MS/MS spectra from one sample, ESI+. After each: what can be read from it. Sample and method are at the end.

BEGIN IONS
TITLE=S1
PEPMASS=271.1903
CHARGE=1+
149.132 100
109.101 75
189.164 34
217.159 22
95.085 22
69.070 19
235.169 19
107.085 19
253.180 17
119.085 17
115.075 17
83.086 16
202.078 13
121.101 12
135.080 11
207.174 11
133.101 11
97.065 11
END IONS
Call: C15H27O4+; most likely C15H26O4 as [M+H]+. No structure assigned. tR 433 s.
Annotated peaks: 69.070 C5H9+; 83.086 C6H11+; 95.085 C7H11+; 97.065 C6H9O+; 107.085 C8H11+; 109.101 C8H13+; 115.075 C6H11O2+; 119.085 C9H11+; 133.101 C10H13+; 135.080 C9H11O+; 149.132 C11H17+; 189.164 C14H21+ (CH6O4 lost); 207.174 C14H23O+ (CH2O2 + H2O lost); 217.159 C15H21O+ (3 H2O lost); 235.169 C15H23O2+ (2 H2O lost); 253.180 C15H25O3+ (H2O lost)

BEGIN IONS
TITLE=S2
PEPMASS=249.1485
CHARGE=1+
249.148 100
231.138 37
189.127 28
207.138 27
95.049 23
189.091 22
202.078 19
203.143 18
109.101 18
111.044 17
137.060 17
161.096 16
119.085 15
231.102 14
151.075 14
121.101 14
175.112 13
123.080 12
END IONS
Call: C15H21O3+; most likely C15H20O3 as [M+H]+. No structure assigned. tR 434 s.
Annotated peaks: 95.049 C6H7O+; 109.101 C8H13+; 111.044 C6H7O2+; 119.085 C9H11+; 137.060 C8H9O2+; 151.075 C9H11O2+ (C6H10O lost); 161.096 C11H13O+ (C4H8O2 lost); 175.112 C12H15O+ (C3H6O2 lost); 189.091 C12H13O2+ (C3H8O lost); 189.127 C13H17O+ (C2H4O2 lost); 203.143 C14H19O+ (CH2O2 lost); 207.138 C13H19O2+ (C2H2O lost); 231.138 C15H19O2+ (H2O lost); 249.148 C15H21O3+ (precursor)

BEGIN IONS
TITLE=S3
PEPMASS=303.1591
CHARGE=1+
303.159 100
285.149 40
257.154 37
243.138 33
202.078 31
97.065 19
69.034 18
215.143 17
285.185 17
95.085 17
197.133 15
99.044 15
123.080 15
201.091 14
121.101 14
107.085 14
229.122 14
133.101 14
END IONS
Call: The ion is C18H23O4+. tR 434 s.
Annotated peaks: 69.034 C4H5O+; 95.085 C7H11+; 97.065 C6H9O+; 99.044 C5H7O2+; 107.085 C8H11+; 133.101 C10H13+; 197.133 C15H17+; 201.091 C13H13O2+; 215.143 C15H19O+ (C3H4O3 lost); 229.122 C15H17O2+ (C3H6O2 lost); 243.138 C16H19O2+ (C2H4O2 lost); 257.154 C17H21O2+ (CH2O2 lost); 285.149 C18H21O3+ (H2O lost); 303.159 C18H23O4+ (precursor)

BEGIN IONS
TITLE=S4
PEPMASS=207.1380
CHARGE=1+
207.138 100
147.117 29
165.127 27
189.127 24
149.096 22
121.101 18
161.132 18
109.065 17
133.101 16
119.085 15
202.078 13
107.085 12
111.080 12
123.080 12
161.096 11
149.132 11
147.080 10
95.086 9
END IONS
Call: The ion is C13H19O2+. tR 439 s.
Annotated peaks: 95.086 C7H11+; 107.085 C8H11+; 109.065 C7H9O+ (C6H10O lost); 111.080 C7H11O+ (C6H8O lost); 119.085 C9H11+ (C4H8O2 lost); 133.101 C10H13+ (C3H6O2 lost); 147.080 C10H11O+ (C3H8O lost); 147.117 C11H15+ (C2H4O2 lost); 149.096 C10H13O+ (C3H6O lost); 149.132 C11H17+ (C2H2O2 lost); 161.096 C11H13O+ (C2H6O lost); 161.132 C12H17+ (CH2O2 lost); 165.127 C11H17O+ (C2H2O lost); 189.127 C13H17O+ (H2O lost); 207.138 C13H19O2+ (precursor)

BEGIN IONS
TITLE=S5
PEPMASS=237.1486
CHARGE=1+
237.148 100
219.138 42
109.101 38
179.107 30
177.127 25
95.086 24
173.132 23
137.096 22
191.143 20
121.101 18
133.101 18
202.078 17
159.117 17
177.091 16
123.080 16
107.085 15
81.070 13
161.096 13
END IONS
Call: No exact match. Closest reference: Dihydroartemisinin, CC1CCC2C(C)C(O)OC3OC4(C)CCC1C32OO4 ([M+H-2H2O]+ 249.1485), shifted by -12.0000 (-C). (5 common, 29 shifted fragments) Ion formula C14H21O3+. The scaffold is a hypothesis. tR 440 s.
Annotated peaks: 81.070 C6H9+; 95.086 C7H11+; 107.085 C8H11+; 109.101 C8H13+; 133.101 C10H13+; 159.117 C12H15+ (C2H6O3 lost); 161.096 C11H13O+ (C3H8O2 lost); 173.132 C13H17+ (CH2O2 + H2O lost); 177.127 C12H17O+ (C2H4O2 lost); 179.107 C11H15O2+ (C3H6O lost); 191.143 C13H19O+ (CH2O2 lost); 219.138 C14H19O2+ (H2O lost); 237.148 C14H21O3+ (precursor)

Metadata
Instrument: Orbitrap Exploris 120
Preparation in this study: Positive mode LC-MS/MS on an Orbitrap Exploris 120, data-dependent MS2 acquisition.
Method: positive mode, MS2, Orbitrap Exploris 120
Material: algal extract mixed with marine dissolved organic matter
Title: DOM Interlab LCMS Study - Lab 19
